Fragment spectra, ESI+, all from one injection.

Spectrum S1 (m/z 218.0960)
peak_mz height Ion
165.069 18 C13H9+ loss of C3H3N
189.070 56 C15H9+ loss of CH3N
200.062 100
214.063 4
Identity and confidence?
The ion is C16H12N+.

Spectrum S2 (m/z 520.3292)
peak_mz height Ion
45.035 100 C2H5O+
89.058 79 C4H9O2+
371.216 20
503.321 79
Identity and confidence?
undecaethylene glycol, OCCOCCOCCOCCOCCOCCOCCOCCOCCOCCOCCO; C22H46O12, [M+NH4]+. No standard was run.
Candidates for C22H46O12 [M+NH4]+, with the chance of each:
- undecaethylene glycol, OCCOCCOCCOCCOCCOCCOCCOCCOCCOCCOCCO 90%
- other 10%

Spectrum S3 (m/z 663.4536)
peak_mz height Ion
251.040 3
327.081 11
383.142 11 C22H24O4P+
495.265 100 C30H40O4P+
Best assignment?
The ion is C42H64O4P+.
Candidates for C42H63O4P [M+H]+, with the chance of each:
- Tris(2,4-di-tert-butylphenyl)phosphate, CC(C)(C)c1ccc(OP(=O)(Oc2ccc(C(C)(C)C)cc2C(C)(C)C)Oc2ccc(C(C)(C)C)cc2C(C)(C)C)c(C(C)(C)C)c1 28%
- other 72%
